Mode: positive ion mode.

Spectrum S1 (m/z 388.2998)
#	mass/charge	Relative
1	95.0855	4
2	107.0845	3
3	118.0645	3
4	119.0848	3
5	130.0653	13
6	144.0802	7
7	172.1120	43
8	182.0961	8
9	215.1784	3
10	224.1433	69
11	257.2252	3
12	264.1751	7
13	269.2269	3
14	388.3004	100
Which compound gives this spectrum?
Ion formula C28H38N+; adduct and structure open. tR 13.8 min.

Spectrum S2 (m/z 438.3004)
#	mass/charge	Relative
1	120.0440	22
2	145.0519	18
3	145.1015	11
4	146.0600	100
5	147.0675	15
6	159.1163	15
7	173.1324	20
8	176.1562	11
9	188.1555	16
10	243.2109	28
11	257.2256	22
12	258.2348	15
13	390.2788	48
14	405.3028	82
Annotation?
C28H40NO3+; most likely C28H39NO3 as [M+H]+. No structure assigned. tR 13.8 min.
Ranked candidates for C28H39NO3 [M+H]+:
- Anthcolorin H, C=C1C(CC2(O)C(O)=Nc3ccccc32)CCC2C1(C)CCC(O)C2(C)CCC=C(C)C (13%)
- none of these (87%)

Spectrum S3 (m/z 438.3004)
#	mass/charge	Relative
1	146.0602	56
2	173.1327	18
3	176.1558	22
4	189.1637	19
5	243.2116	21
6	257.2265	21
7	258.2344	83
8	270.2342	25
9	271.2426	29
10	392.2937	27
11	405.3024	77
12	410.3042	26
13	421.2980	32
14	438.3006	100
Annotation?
C28H40NO3+; most likely C28H39NO3 as [M+H]+. No structure assigned. tR 13.8 min.

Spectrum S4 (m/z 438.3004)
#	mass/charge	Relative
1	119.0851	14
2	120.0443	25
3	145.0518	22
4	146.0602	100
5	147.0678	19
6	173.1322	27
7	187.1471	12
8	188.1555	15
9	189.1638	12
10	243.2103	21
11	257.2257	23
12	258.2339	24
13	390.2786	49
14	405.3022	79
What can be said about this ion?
C28H40NO3+; most likely C28H39NO3 as [M+H]+. No structure assigned. tR 13.8 min.
Ranked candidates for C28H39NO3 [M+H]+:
- Anthcolorin H, C=C1C(CC2(O)C(O)=Nc3ccccc32)CCC2C1(C)CCC(O)C2(C)CCC=C(C)C (13%)
- none of these (87%)

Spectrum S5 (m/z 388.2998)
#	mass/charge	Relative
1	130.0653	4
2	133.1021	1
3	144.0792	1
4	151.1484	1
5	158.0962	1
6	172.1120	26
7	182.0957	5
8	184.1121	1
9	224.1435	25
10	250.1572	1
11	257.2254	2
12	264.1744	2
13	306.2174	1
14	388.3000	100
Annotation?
Ion formula C28H38N+; adduct and structure open. tR 13.8 min.

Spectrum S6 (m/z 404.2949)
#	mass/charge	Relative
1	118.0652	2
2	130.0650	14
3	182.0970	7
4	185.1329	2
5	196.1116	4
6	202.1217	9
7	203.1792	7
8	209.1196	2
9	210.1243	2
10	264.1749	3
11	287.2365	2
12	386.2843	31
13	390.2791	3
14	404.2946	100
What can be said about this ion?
Best ion formula, uncertain: C28H38NO+. tR 13.8 min.

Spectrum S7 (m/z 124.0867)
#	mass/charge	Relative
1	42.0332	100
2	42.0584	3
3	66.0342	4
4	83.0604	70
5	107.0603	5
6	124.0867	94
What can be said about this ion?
Ion formula C6H10N3+; adduct and structure open. tR 13.8 min.

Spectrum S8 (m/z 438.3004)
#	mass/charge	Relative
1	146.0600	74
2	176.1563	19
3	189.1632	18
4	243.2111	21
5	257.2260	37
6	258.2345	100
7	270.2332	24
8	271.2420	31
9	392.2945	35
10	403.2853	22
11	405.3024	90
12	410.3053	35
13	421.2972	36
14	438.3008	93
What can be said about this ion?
C28H40NO3+; most likely C28H39NO3 as [M+H]+. No structure assigned. tR 13.9 min.

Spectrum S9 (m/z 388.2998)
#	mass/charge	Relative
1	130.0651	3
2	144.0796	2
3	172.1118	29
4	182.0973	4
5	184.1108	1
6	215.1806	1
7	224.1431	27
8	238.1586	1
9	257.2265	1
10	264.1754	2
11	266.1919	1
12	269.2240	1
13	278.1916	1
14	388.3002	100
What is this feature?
Ion formula C28H38N+; adduct and structure open. tR 13.9 min.

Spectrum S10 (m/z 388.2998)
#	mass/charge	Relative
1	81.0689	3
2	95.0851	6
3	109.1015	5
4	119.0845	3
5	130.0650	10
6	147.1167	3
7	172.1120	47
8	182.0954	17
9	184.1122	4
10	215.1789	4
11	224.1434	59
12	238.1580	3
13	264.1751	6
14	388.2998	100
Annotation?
Ion formula C28H38N+; adduct and structure open. tR 13.9 min.

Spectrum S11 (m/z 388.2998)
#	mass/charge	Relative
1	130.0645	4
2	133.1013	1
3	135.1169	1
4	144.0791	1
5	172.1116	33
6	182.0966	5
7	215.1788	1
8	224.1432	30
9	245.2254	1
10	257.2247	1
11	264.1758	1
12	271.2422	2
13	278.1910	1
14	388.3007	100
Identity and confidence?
Ion formula C28H38N+; adduct and structure open. tR 13.9 min.

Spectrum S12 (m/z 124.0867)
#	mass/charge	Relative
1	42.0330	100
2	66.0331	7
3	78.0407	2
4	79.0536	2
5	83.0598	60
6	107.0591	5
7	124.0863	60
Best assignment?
Ion formula C6H10N3+; adduct and structure open. tR 13.9 min.

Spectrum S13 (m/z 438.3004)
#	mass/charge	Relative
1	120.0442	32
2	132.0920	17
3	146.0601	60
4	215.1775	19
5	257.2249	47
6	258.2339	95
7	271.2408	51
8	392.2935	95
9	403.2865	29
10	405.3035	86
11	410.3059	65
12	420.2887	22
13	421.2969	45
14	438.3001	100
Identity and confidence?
C28H40NO3+; most likely C28H39NO3 as [M+H]+. No structure assigned. tR 13.9 min.

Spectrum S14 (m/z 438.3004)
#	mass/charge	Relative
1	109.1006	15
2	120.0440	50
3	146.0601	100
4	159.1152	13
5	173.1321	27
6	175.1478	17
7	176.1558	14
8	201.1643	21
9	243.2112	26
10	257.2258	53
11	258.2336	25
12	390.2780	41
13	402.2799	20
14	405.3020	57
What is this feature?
C28H40NO3+; most likely C28H39NO3 as [M+H]+. No structure assigned. tR 13.9 min.
Ranked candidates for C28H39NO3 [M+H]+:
- Anthcolorin H, C=C1C(CC2(O)C(O)=Nc3ccccc32)CCC2C1(C)CCC(O)C2(C)CCC=C(C)C (12%)
- none of these (88%)

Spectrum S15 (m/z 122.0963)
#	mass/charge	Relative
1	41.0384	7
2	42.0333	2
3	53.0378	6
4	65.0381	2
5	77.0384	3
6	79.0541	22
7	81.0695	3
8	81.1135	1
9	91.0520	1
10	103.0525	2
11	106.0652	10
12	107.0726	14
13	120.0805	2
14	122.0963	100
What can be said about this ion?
C8H12N+; most likely C8H11N as [M+H]+. No structure assigned. Likely class: Pyridines and derivatives. tR 13.9 min.
Ranked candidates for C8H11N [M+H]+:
- 2,4,6-Trimethylpyridine, Cc1cc(C)nc(C)c1 (48%)
- 2,3,6-trimethylpyridine, Cc1ccc(C)c(C)n1 (6%)
- none of these (46%)

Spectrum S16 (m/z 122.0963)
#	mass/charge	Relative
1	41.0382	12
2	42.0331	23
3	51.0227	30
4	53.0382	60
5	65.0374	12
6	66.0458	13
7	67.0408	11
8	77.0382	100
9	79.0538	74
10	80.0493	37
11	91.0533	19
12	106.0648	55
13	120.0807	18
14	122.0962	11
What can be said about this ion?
Ion formula C8H12N+; adduct and structure open. Likely class: Pyridines and derivatives. tR 13.9 min.

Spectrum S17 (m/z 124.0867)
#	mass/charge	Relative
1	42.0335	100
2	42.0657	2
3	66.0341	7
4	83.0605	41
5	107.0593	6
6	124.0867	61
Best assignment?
Ion formula C6H10N3+; adduct and structure open. tR 13.9 min.

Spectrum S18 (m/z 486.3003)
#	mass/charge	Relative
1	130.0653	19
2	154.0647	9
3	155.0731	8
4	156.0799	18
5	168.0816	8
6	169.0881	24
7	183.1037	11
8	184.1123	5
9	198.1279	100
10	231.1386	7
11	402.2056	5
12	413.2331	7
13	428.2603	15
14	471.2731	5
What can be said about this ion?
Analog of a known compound (C=CC(C)(C)c1cccc2[nH]c3c(c12)CC1CCC2(O)C4=CC(=O)C5OC4(CCC2(C)C31C)OC5(C)C); mass difference -15.9949, -O. That gives C32H39NO3 ([M+H]+). Reads as one oxygen fewer (a deoxy form). Treat the relationship as a lead only. tR 14.0 min.

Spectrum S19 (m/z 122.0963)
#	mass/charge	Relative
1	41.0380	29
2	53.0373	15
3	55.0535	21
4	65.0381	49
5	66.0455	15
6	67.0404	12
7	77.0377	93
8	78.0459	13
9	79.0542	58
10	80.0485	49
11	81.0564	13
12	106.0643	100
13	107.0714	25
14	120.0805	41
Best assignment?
C8H12N+; most likely C8H11N as [M+H]+. No structure assigned. Likely class: Pyridines and derivatives. tR 14.0 min.
Ranked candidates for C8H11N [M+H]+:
- 2,4,6-Trimethylpyridine, Cc1cc(C)nc(C)c1 (28%)
- 2,3,6-trimethylpyridine, Cc1ccc(C)c(C)n1 (6%)
- 2,3,5-Trimethylpyridine, Cc1cnc(C)c(C)c1 (4%)
- none of these (62%)

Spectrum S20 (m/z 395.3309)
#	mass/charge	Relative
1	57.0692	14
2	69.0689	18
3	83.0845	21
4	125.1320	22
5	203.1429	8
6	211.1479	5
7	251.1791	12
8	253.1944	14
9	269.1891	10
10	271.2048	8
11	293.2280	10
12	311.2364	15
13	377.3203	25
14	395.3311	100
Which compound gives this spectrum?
Ion formula C28H43O+; adduct and structure open. Likely class: Steroids and steroid derivatives. tR 14.0 min.
Ranked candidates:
- CC(C)C(C)C=CC(C)C1CC=C2C3=C(CCC21C)C1(C)CCC(O)CC1=CC3 as [M+H]+ (24%)
- Cerevisterol, CC(C)C(C)C=CC(C)C1CCC2C3=CC(O)C4(O)CC(O)CCC4(C)C3CCC21C as [M+H-2H2O]+ (5%)
- Ergosta-4,6,8,22E-tetraen-11beta-OL, CC(C)C(C)C=CC(C)C1CCC2C3=C(C(O)CC21C)C1(C)CCCC=C1C=C3 as [M+H]+ (4%)
- 5,6-Epoxyergosterol, CC(C)C(C)C=CC(C)C1CCC2C3=CC4OC45CC(O)CCC5(C)C3CCC21C as [M+H-H2O]+ (3%)
- none of these (64%)

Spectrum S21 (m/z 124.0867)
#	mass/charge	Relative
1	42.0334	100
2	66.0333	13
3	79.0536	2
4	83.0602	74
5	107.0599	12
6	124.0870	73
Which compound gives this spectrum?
Ion formula C6H10N3+; adduct and structure open. tR 14.0 min.

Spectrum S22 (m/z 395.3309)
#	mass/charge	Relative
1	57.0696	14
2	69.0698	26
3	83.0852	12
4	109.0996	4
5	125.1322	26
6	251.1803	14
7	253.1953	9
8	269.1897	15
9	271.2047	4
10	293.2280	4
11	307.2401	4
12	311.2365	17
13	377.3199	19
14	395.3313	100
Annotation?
Ion formula C28H43O+; adduct and structure open. Likely class: Steroids and steroid derivatives. tR 14.0 min.

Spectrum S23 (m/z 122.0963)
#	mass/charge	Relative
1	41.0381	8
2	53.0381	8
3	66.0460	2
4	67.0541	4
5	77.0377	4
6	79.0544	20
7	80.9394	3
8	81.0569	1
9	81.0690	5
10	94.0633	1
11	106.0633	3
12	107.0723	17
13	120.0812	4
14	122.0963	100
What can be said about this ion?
C8H12N+; most likely C8H11N as [M+H]+. No structure assigned. Likely class: Pyridines and derivatives. tR 14.0 min.
Ranked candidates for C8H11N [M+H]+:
- 2,4,6-Trimethylpyridine, Cc1cc(C)nc(C)c1 (48%)
- 2,3,6-trimethylpyridine, Cc1ccc(C)c(C)n1 (6%)
- none of these (46%)

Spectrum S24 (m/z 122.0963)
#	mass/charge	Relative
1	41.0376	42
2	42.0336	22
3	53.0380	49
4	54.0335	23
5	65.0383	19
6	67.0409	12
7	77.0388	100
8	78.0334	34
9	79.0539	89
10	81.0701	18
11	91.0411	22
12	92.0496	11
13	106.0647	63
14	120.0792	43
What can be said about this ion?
C8H12N+; most likely C8H11N as [M+H]+. No structure assigned. Likely class: Pyridines and derivatives. tR 14.0 min.
Ranked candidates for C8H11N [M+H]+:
- 2,4,6-Trimethylpyridine, Cc1cc(C)nc(C)c1 (28%)
- 2,3,6-trimethylpyridine, Cc1ccc(C)c(C)n1 (6%)
- 2,3,5-Trimethylpyridine, Cc1cnc(C)c(C)c1 (4%)
- none of these (62%)

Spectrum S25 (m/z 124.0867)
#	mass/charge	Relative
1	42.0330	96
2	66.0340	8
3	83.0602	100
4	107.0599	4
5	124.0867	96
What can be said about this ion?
Ion formula C6H10N3+; adduct and structure open. tR 14.0 min.

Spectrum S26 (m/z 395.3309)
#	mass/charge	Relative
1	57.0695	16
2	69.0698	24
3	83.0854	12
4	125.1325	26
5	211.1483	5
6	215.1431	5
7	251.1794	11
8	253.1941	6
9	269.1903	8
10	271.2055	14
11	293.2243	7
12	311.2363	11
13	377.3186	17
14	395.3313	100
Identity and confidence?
Ion formula C28H43O+; adduct and structure open. Likely class: Steroids and steroid derivatives. tR 14.0 min.

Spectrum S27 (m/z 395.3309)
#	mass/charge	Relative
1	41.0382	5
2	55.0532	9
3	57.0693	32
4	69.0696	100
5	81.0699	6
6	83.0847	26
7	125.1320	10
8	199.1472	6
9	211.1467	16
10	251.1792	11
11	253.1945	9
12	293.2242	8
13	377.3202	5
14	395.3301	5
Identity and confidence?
Ion formula C28H43O+; adduct and structure open. Likely class: Steroids and steroid derivatives. tR 14.0 min.

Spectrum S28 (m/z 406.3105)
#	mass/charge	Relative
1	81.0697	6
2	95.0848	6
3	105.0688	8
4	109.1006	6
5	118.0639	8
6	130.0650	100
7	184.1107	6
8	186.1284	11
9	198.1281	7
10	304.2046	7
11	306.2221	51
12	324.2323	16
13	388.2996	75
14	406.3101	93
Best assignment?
C28H40NO+; most likely C28H39NO as [M+H]+. No structure assigned. tR 14.0 min.
Ranked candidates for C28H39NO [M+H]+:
- Nominine, C=C1CCC2(C)C(C)CCC(O)C2(CCC=C(C)C)C1Cc1c[nH]c2ccccc12 (7%)
- Aflavinine, CC(C)C1=C(c2c[nH]c3ccccc23)C2C(C)CCC3(C)C(C)CCC(O)C23CC1 (3%)
- none of these (90%)

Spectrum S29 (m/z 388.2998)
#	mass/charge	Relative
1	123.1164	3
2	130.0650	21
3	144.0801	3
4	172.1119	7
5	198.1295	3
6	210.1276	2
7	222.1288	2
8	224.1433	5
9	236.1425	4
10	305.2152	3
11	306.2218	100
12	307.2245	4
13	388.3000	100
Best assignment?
Ion formula C28H38N+; adduct and structure open. tR 14.0 min.

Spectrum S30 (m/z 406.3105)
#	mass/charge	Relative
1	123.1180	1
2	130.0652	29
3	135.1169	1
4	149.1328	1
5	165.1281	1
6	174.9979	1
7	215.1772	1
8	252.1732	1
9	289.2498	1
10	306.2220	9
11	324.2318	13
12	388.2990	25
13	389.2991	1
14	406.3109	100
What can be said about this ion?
C28H40NO+; most likely C28H39NO as [M+H]+. No structure assigned. tR 14.0 min.
Ranked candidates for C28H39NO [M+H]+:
- Nominine, C=C1CCC2(C)C(C)CCC(O)C2(CCC=C(C)C)C1Cc1c[nH]c2ccccc12 (15%)
- CC(C)=CC1CC23C(CCC(C)C2(C)CCC(C)C3Cc2c[nH]c3ccccc23)O1 (in silico) (4%)
- CC(C)=CCCC1(C)C2=C(CCC1O)C(C)(Cc1c[nH]c3ccccc13)C(C)CC2 (4%)
- none of these (77%)

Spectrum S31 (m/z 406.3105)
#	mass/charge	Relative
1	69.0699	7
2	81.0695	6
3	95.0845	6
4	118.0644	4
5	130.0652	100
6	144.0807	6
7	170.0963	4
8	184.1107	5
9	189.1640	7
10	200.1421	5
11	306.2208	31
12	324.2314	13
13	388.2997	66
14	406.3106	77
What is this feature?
C28H40NO+; most likely C28H39NO as [M+H]+. No structure assigned. tR 14.0 min.
Ranked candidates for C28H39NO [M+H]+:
- Nominine, C=C1CCC2(C)C(C)CCC(O)C2(CCC=C(C)C)C1Cc1c[nH]c2ccccc12 (7%)
- Aflavinine, CC(C)C1=C(c2c[nH]c3ccccc23)C2C(C)CCC3(C)C(C)CCC(O)C23CC1 (3%)
- none of these (90%)

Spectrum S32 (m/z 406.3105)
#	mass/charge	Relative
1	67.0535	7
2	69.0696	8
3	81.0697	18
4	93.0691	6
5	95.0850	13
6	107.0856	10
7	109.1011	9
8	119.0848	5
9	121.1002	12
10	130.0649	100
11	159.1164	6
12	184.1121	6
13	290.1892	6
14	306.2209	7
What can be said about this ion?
C28H40NO+; most likely C28H39NO as [M+H]+. No structure assigned. tR 14.0 min.

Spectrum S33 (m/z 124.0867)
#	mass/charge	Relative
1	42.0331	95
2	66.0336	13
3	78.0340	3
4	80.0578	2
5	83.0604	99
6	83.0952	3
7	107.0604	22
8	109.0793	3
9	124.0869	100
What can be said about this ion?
Ion formula C6H10N3+; adduct and structure open. tR 14.0 min.

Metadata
Sample origin: Aspergillus section Flavi
Acquired on: Agilent Quadrupole Time-of-Flight LC/MS
Sample: material: agar culture plugs; extract: isopropanol:ethyl acetate (1:3) with 1% formic acid; time: 7 days; medium: Czapek yeast agar (CYA)
Title: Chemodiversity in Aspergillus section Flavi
